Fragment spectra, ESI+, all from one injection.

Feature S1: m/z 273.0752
strong (>30%): 107.049 [C7H7O+] 123.044 [C7H7O2+] 179.033 [C9H7O4+ (loss of C6H6O)] 273.075 [C15H13O5+ precursor]
medium (5-30%): 91.913 95.049 [C6H7O+] 151.039 [C8H7O3+] 153.018 [C7H5O4+] 157.100 185.132 227.070 [C14H11O3+ (loss of CH2O2)] 255.065 [C15H11O4+ (loss of H2O)]
weak (<5%): 95.011
-> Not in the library, but it fragments like Dihydrodaidzein (O=C1c2ccc(O)cc2OCC1c1ccc(O)cc1) offset by +15.9949 = +O. Ion C15H13O5+, neutral C15H12O5. Reads as an extra oxygen (hydroxylated or oxidized form). The scaffold is a hypothesis. Retention time: 242 s.

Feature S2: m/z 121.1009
strong (>30%): 79.054 [C6H7+ (loss of C3H6)] 93.070 [C7H9+ (loss of C2H4)] 121.101 [C9H13+ precursor]
medium (5-30%): 55.055 [C4H7+ (loss of C5H6)] 67.055 [C5H7+ (loss of C4H6)] 91.054 [C7H7+ (loss of C2H6)] 97.007 105.070 [C8H9+ (loss of CH4)]
weak (<5%): 53.039 [C4H5+ (loss of C5H8)] 94.073 103.054 116.966
-> Composition C9H13+; not identified further. Possibly formed in the source. Retention time: 224 s.

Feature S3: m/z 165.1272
strong (>30%): 105.070 [C8H9+ (loss of C3H8O)] 121.101 [C9H13+ (loss of C2H4O)] 147.117 [C11H15+ (loss of H2O)] 165.127 [C11H17O+ precursor]
medium (5-30%): 67.054 [C5H7+ (loss of C6H10O)] 79.054 [C6H7+ (loss of C5H10O)] 81.070 [C6H9+ (loss of C5H8O)] 91.054 [C7H7+ (loss of C4H10O)] 93.070 [C7H9+ (loss of C4H8O)] 95.085 [C7H11+ (loss of C4H6O)] 97.065 [C6H9O+ (loss of C5H8)] 107.085 [C8H11+ (loss of C3H6O)] 109.065 [C7H9O+ (loss of C4H8)] 119.085 [C9H11+ (loss of C2H6O)] 123.080 [C8H11O+ (loss of C3H6)] 142.967
weak (<5%): 83.049 [C5H7O+ (loss of C6H10)] 123.117 [C9H15+ (loss of C2H2O)]
-> Composition C11H17O+; not identified further. Class: Organooxygen compounds. Retention time: 243 s.

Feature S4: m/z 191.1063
strong (>30%): 145.101 [C11H13+ (loss of CH2O2)] 163.112 [C11H15O+ (loss of CO)] 173.096 [C12H13O+ (loss of H2O)] 191.106 [C12H15O2+ precursor]
medium (5-30%): 79.054 [C6H7+] 81.070 [C6H9+] 91.054 [C7H7+] 93.070 [C7H9+ (loss of C5H6O2)] 97.065 [C6H9O+ (loss of C6H6O)] 107.085 [C8H11+ (loss of C4H4O2)] 111.044 [C6H7O2+ (loss of C6H8)] 117.070 [C9H9+ (loss of C3H6O2)] 119.085 [C9H11+ (loss of C3H4O2)] 121.101 [C9H13+ (loss of C3H2O2)] 129.070 [C10H9+ (loss of C2H6O2)] 131.085 [C10H11+ (loss of C2H4O2)] 135.117 [C10H15+ (loss of C2O2)] 155.085 [C12H11+ (loss of 2 H2O)]
-> Composition C12H15O2+; not identified further. Retention time: 211 s.

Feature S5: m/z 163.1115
strong (>30%): 163.111 [C11H15O+ precursor]
medium (5-30%): 67.055 [C5H7+ (loss of C6H8O)] 79.054 [C6H7+ (loss of C5H8O)] 81.070 [C6H9+ (loss of C5H6O)] 91.054 [C7H7+ (loss of C4H8O)] 93.070 [C7H9+ (loss of C4H6O)] 105.070 [C8H9+ (loss of C3H6O)] 107.049 [C7H7O+ (loss of C4H8)] 107.085 [C8H11+ (loss of C3H4O)] 113.964 117.070 [C9H9+ (loss of C2H6O)] 119.085 [C9H11+ (loss of C2H4O)] 121.065 [C8H9O+ (loss of C3H6)] 121.101 [C9H13+ (loss of C2H2O)] 135.116 [C10H15+ (loss of CO)] 139.982 145.101 [C11H13+ (loss of H2O)]
weak (<5%): 97.065 [C6H9O+ (loss of C5H6)]
-> Composition C11H15O+; not identified further. Retention time: 212 s.

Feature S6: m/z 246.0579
strong (>30%): 246.058 [C13H12NO2S+ precursor]
medium (5-30%): 159.081 [C11H11O+ (loss of C2HNOS)] 204.048 [C11H10NOS+ (loss of C2H2O)] 212.071 [C13H10NO2+ (loss of H2S)] 228.047 [C13H10NOS+ (loss of H2O)]
weak (<5%): 74.104 81.924 89.883 91.914 97.111 117.069 [C9H9+] 173.083 [C11H11NO+•] 213.076 214.981 219.805
-> Likely formula C13H11NO2S ([M+H]+, ion C13H12NO2S+). Retention time: 236 s.

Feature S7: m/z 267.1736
strong (>30%): 211.111 [C15H15O+ (loss of C4H8)] 267.174 [C19H23O+ precursor]
medium (5-30%): 81.070 [C6H9+] 95.086 [C7H11+] 133.101 [C10H13+] 167.085 [C13H11+] 169.101 [C13H13+ (loss of C6H10O)] 173.096 [C12H13O+ (loss of C7H10)] 183.116 [C14H15+ (loss of C5H8O)] 187.111 [C13H15O+ (loss of C6H8)] 193.101 [C15H13+ (loss of C4H10O)] 209.132 [C16H17+ (loss of C3H6O)] 210.138 225.128 [C16H17O+ (loss of C3H6)] 249.163 [C19H21+ (loss of H2O)]
weak (<5%): 143.085 155.085 197.096 [C14H13O+ (loss of C5H10)]
-> Composition C19H23O+; not identified further. Retention time: 239 s.

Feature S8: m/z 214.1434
strong (>30%): 70.065 [C4H8N+] 84.960 116.070 [C5H10NO2+ (loss of C6H10O)] 176.939
medium (5-30%): 71.069 81.070 [C6H9+] 141.000 158.927
-> Likely formula C11H19NO3 ([M+H]+, ion C11H20NO3+). Class: Carboxylic acids and derivatives. Retention time: 214 s.
Chance of each structure for C11H19NO3 [M+H]+: 1-(4-methylpentanoyl)pyrrolidine-2-carboxylic acid, CC(C)CCC(=O)N1CCCC1C(=O)O (in silico) 0.11 | 1-hexanoylpyrrolidine-2-carboxylic acid, CCCCCC(=O)N1CCCC1C(=O)O 0.08 | something else 0.81

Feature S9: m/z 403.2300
strong (>30%): 118.050 331.208 [C15H32NaO6+ (loss of C3H4O2)] 403.230 [C18H36NaO8+ precursor]
medium (5-30%): 54.059 72.045 78.943 83.049 [C5H7O+] 88.957 112.147 131.863 278.101 331.241
-> Likely formula C18H36O8 ([M+Na]+, ion C18H36NaO8+). Class: Carboxylic acids and derivatives. Retention time: 235 s.
Chance of each structure for C18H36O8 [M+Na]+: CCC(C)COCCOCCOCCOCCOCCOCCC(=O)O 0.30 | CCCCCOCCOCCOCCOCCOCCOCCC(=O)O 0.30 | something else 0.40

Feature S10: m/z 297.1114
strong (>30%): 133.065 [C9H9O+]
medium (5-30%): 149.060 [C9H9O2+] 165.054 [C9H9O3+] 279.101 [C18H15O3+ (loss of H2O)] 297.111 [C18H17O4+ precursor]
weak (<5%): 105.070 [C8H9+] 123.044 [C7H7O2+] 134.068
-> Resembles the [M+H-H2O]+ spectrum of Enterolactone (O=C1OCC(Cc2cccc(O)c2)C1Cc1cccc(O)c1, m/z 281.1172); the precursor differs by +O. That gives C18H17O4+. Probably an extra oxygen (hydroxylated or oxidized form); the site is not known. Retention time: 216 s.

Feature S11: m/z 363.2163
strong (>30%): 147.117 [C11H15+] 175.111 [C12H15O+] 193.122 [C12H17O2+] 345.206 [C21H29O4+ (loss of H2O)] 363.218 [C21H31O5+ precursor]
medium (5-30%): 81.057 105.070 [C8H9+] 126.008 131.085 [C10H11+] 194.082 253.872
-> Composition C21H31O5+; not identified further. Retention time: 220 s.
Chance of each structure for C21H30O5 [M+H]+: Poststerone, CC(=O)C1CCC2(O)C3=CC(=O)C4CC(O)C(O)CC4(C)C3CCC12C 0.12 | Chaetopenoid D, CCC(C=CC=CC(=O)OC1C=CC2=CC(O)C(O)CC2(C)C1C)CO 0.11 | something else 0.77

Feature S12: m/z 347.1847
strong (>30%): 201.091 [C13H13O2+] 329.174 [C20H25O4+ (loss of H2O)]
medium (5-30%): 159.079 161.059 [C10H9O2+] 213.091 [C14H13O2+] 219.102 [C13H15O3+] 227.108 [C15H15O2+] 283.168 [C19H23O2+ (loss of CH2O2 + H2O)]
weak (<5%): 65.089 145.101 [C11H13+] 209.087 253.083 265.158 [C19H21O+ (loss of CH6O4)] 330.173
-> Composition C20H27O5+; not identified further. Class: Prenol lipids. Retention time: 238 s.

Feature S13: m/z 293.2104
strong (>30%): 95.049 [C6H7O+] 151.112 [C10H15O+] 275.200 [C18H27O2+ (loss of H2O)] 293.210 [C18H29O3+ precursor]
medium (5-30%): 55.055 [C4H7+] 67.054 [C5H7+] 79.054 [C6H7+] 81.070 [C6H9+] 91.055 [C7H7+] 95.086 [C7H11+] 119.085 [C9H11+] 121.101 [C9H13+] 123.080 [C8H11O+] 131.085 [C10H11+] 137.096 [C9H13O+] 145.101 [C11H13+] 149.096 [C10H13O+] 168.102
-> Composition C18H29O3+; not identified further. Class: Fatty Acyls. Retention time: 243 s.

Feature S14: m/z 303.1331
strong (>30%): 257.128 [C15H17N2O2+ (loss of CH2O2)]
medium (5-30%): 124.076 [C7H10NO+] 180.102 [C10H14NO2+] 229.133 [C14H17N2O+ (loss of C2H2O3)] 243.112 [C14H15N2O2+ (loss of C2H4O2)] 258.132 285.123 [C16H17N2O3+ (loss of H2O)] 303.133 [C16H19N2O4+ precursor]
-> Likely formula C16H18N2O4 ([M+H]+, ion C16H19N2O4+). Retention time: 215 s.
Chance of each structure for C16H18N2O4 [M+H]+: C=CC1=C(C)C(=CC2=C(C)C(CCC(=O)O)C(=O)N2)NC1=O 0.17 | something else 0.83

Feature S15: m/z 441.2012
strong (>30%): 177.054 [C10H9O3+ feruloyl acylium] 265.154 [C14H21N2O3+]
medium (5-30%): 145.028 [C9H5O2+]
weak (<5%): 117.033 [C8H5O+] 178.058 248.127 [C14H18NO3+]
-> Neutral formula C24H28N2O6 ([M+H]+); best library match Diferuloyl putrescine, SMILES COc1cc(C=CC(=O)NCCCCNC(=O)C=Cc2ccc(O)c(OC)c2)ccc1O. Class: Benzenoids / Phenols. Retention time: 222 s.

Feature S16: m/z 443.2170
strong (>30%): 177.054 [C10H9O3+]
medium (5-30%): 145.028 [C9H5O2+] 250.145 [C14H20NO3+] 267.170 [C14H23N2O3+]
weak (<5%): 72.081
-> Composition C24H31N2O6+; not identified further. Class: Cinnamic acids and derivatives. Retention time: 217 s.

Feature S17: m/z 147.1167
strong (>30%): 91.054 [C7H7+ (loss of C4H8)] 105.070 [C8H9+ (loss of C3H6)] 119.085 [C9H11+ (loss of C2H4)] 147.117 [C11H15+ precursor]
medium (5-30%): 67.054 [C5H7+ (loss of C6H8)] 79.054 [C6H7+ (loss of C5H8)] 81.070 [C6H9+ (loss of C5H6)] 123.964 124.015
weak (<5%): 69.070 [C5H9+ (loss of C6H6)] 84.081 92.057 93.070 [C7H9+ (loss of C4H6)] 106.073 117.070 120.089 130.028 145.101
-> Composition C11H15+; not identified further. Retention time: 243 s.

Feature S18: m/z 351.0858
strong (>30%): 323.092 [C19H15O5+ (loss of CO)] 351.086 [C20H15O6+ precursor]
medium (5-30%): 137.121 292.073 [C18H12O4+•] 308.067 [C18H12O5+•]
-> Composition C20H15O6+; not identified further. Retention time: 231 s.

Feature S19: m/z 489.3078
strong (>30%): 86.096 [C5H12N+] 116.070 [C5H10NO2+] 233.165 [C14H21N2O+] 261.160 [C15H21N2O2+]
medium (5-30%): 70.065 [C4H8N+] 120.081 [C8H10N+] 229.154 [C11H21N2O3+] 303.333 483.657
-> Likely formula C26H40N4O5 ([M+H]+, ion C26H41N4O5+). Class: Polypeptides. Retention time: 212 s.
Chance of each structure for C26H40N4O5 [M+H]+: CCC(C)C(N)C(=O)NC(Cc1ccccc1)C(=O)NC(C(=O)N1CCCC1C(=O)O)C(C)CC (in silico) 0.09 | CCC(C)C(N)C(=O)NC(Cc1ccccc1)C(=O)NC(CC(C)C)C(=O)N1CCCC1C(=O)O (in silico) 0.03 | CCC(C)C(NC(=O)C(Cc1ccccc1)NC(=O)C(N)CC(C)C)C(=O)N1CCCC1C(=O)O (in silico) 0.03 | something else 0.85

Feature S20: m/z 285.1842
strong (>30%): 239.180 [C18H23+ (loss of CH2O2)] 285.185 [C19H25O2+ precursor]
medium (5-30%): 91.911 95.085 [C7H11+] 126.091 145.101 [C11H13+] 155.084 [C12H11+] 211.148 [C16H19+ (loss of C3H6O2)] 267.173 [C19H23O+ (loss of H2O)]
weak (<5%): 58.001 85.065 [C5H9O+] 102.127 105.070 [C8H9+] 239.250
-> Composition C19H25O2+; not identified further. Retention time: 235 s.

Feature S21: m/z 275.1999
strong (>30%): 275.200 [C18H27O2+ precursor]
medium (5-30%): 67.055 [C5H7+] 79.054 [C6H7+] 81.070 [C6H9+] 91.054 [C7H7+] 93.070 [C7H9+] 105.070 [C8H9+] 107.086 [C8H11+] 119.086 [C9H11+] 121.101 [C9H13+] 133.101 [C10H13+] 145.101 [C11H13+] 147.117 [C11H15+] 159.118 [C12H15+] 163.112 [C11H15O+] 173.132 [C13H17+] 177.128 [C12H17O+ (loss of C6H10O)] 257.189 [C18H25O+ (loss of H2O)]
-> Composition C18H27O2+; not identified further. Class: Fatty Acyls. Retention time: 232 s.

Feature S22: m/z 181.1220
strong (>30%): 83.049 [C5H7O+ (loss of C6H10O)] 93.070 [C7H9+ (loss of C4H8O2)] 111.080 [C7H11O+ (loss of C4H6O)] 121.101 [C9H13+ (loss of C2H4O2)] 163.112 [C11H15O+ (loss of H2O)] 181.122 [C11H17O2+ precursor]
medium (5-30%): 55.018 [C3H3O+] 67.055 [C5H7+] 79.054 [C6H7+] 81.070 [C6H9+] 91.054 [C7H7+ (loss of C4H10O2)] 95.049 [C6H7O+ (loss of C5H10O)] 97.065 [C6H9O+ (loss of C5H8O)] 107.049 [C7H7O+ (loss of C4H10O)] 107.086 [C8H11+ (loss of C3H6O2)] 119.086 [C9H11+ (loss of C2H6O2)] 135.117 [C10H15+ (loss of CH2O2)] 145.101 [C11H13+ (loss of 2 H2O)]
-> Composition C11H17O2+; not identified further. Retention time: 211 s.

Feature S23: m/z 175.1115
strong (>30%): 175.111 [C12H15O+ precursor]
medium (5-30%): 105.070 [C8H9+ (loss of C4H6O)] 119.085 [C9H11+ (loss of C3H4O)] 131.085 [C10H11+ (loss of C2H4O)] 133.101 [C10H13+ (loss of C2H2O)] 147.116 [C11H15+ (loss of CO)] 157.101 [C12H13+ (loss of H2O)]
weak (<5%): 67.054 [C5H7+] 79.054 [C6H7+ (loss of C6H8O)] 91.054 [C7H7+ (loss of C5H8O)] 91.914 92.900 93.070 [C7H9+ (loss of C5H6O)] 97.065 [C6H9O+ (loss of C6H6)] 107.085 [C8H11+ (loss of C4H4O)] 129.069 [C10H9+ (loss of C2H6O)] 133.065 [C9H9O+ (loss of C3H6)] 147.080 [C10H11O+ (loss of C2H4)]
-> Composition C12H15O+; not identified further. Retention time: 244 s.

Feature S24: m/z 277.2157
strong (>30%): 93.070 [C7H9+] 107.086 [C8H11+] 121.101 [C9H13+] 277.216 [C18H29O2+ precursor]
medium (5-30%): 67.055 [C5H7+] 69.070 [C5H9+] 79.054 [C6H7+] 81.070 [C6H9+] 91.054 [C7H7+] 95.086 [C7H11+] 109.101 [C8H13+] 133.101 [C10H13+] 135.116 [C10H15+] 147.117 [C11H15+] 149.132 [C11H17+] 163.112 [C11H15O+] 163.148 [C12H19+] 259.205 [C18H27O+ (loss of H2O)]
-> Formula only (level 4): ion C18H29O2+; adduct uncertain. Retention time: 231 s.

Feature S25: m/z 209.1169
strong (>30%): 111.044 [C6H7O2+ (loss of C6H10O)] 191.106 [C12H15O2+ (loss of H2O)] 209.117 [C12H17O3+ precursor]
medium (5-30%): 67.054 [C5H7+] 81.070 [C6H9+] 83.049 [C5H7O+] 93.070 [C7H9+] 95.049 [C6H7O+] 99.044 [C5H7O2+] 107.050 [C7H7O+] 125.059 [C7H9O2+ (loss of C5H8O)] 131.085 [C10H11+ (loss of C2H6O3)] 135.117 [C10H15+ (loss of C2H2O3)] 145.101 [C11H13+ (loss of CH2O2 + H2O)] 149.096 [C10H13O+ (loss of C2H4O2)] 163.112 [C11H15O+ (loss of CH2O2)] 173.096 [C12H13O+ (loss of 2 H2O)] 181.122 [C11H17O2+ (loss of CO)]
-> Composition C12H17O3+; not identified further. Retention time: 211 s.

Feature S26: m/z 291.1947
strong (>30%): 291.194 [C18H27O3+ precursor]
medium (5-30%): 81.070 [C6H9+] 91.054 [C7H7+] 93.070 [C7H9+] 95.086 [C7H11+] 105.070 [C8H9+] 107.085 [C8H11+] 119.085 [C9H11+] 121.065 [C8H9O+] 121.101 [C9H13+] 123.080 [C8H11O+] 133.101 [C10H13+] 135.080 [C9H11O+] 145.101 [C11H13+] 147.080 [C10H11O+] 149.096 [C10H13O+] 166.086 273.185 [C18H25O2+ (loss of H2O)]
-> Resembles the [M+H-H2O]+ spectrum of FA 18:3;O2 (m/z 293.2111); the precursor differs by -H2. Ion formula C18H27O3+. The link is tentative. Retention time: 213 s.

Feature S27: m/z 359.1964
strong (>30%): 324.159 [C20H22NO3+ (loss of H2O + NH3)] 342.170 [C20H24NO4+ (loss of NH3)]
medium (5-30%): 144.081 [C10H10N+] 168.081 [C12H10N+] 180.081 [C13H10N+] 282.148 [C18H20NO2+ (loss of C2H7NO2)] 286.180 [C18H24NO2+ (loss of C2H3NO2)] 298.178 [C19H24NO2+ (loss of CH3NO2)] 343.174
weak (<5%): 254.154 296.165 [C19H22NO2+ (loss of CH5NO2)] 306.146 313.191 325.163
-> Likely formula C20H26N2O4 ([M+H]+, ion C20H27N2O4+). Retention time: 213 s.
Chance of each structure for C20H26N2O4 [M+H]+: O=C(O)CCCCCCCC1NC(C(=O)O)Cc2c1[nH]c1ccccc21 (in silico) 0.17 | something else 0.83

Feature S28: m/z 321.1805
strong (>30%): 108.081 [C7H10N+] 126.091 [C7H12NO+] 150.091 [C9H12NO+] 168.102 [C9H14NO2+] 178.086 [C10H12NO2+] 275.174 [C16H23N2O2+ (loss of CH2O2)]
medium (5-30%): 55.055 [C4H7+] 83.086 [C6H11+] 136.076 [C8H10NO+] 196.096 [C10H14NO3+] 303.169 [C17H23N2O3+ (loss of H2O)]
weak (<5%): 146.866 174.136 213.769 233.165 [C14H21N2O+ (loss of C3H4O3)] 235.792 261.152
-> Likely formula C17H24N2O4 ([M+H]+, ion C17H25N2O4+). Retention time: 221 s.

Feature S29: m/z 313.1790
strong (>30%): 211.112 [C15H15O+] 267.174 [C19H23O+ (loss of CH2O2)]
medium (5-30%): 81.070 [C6H9+] 95.085 [C7H11+] 173.096 [C12H13O+] 268.177
weak (<5%): 187.111 197.094 209.133 [C16H17+] 225.127 [C16H17O+ (loss of C4H8O2)] 249.164 [C19H21+ (loss of CH2O2 + H2O)]
-> Composition C20H25O3+; not identified further. Retention time: 230 s.

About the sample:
Source: Mus musculus
Acquired on: Q Exactive
Strain: C57BL/6N
Time: surgery
Treatment: MV
Latitude and longitude as deposited: 42.06 N, 87.67 W
Extract: methanol-water (1:1)
Sleep: ad libitum
Method: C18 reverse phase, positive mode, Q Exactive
Material: stool
Project: ONR Primary - Stool
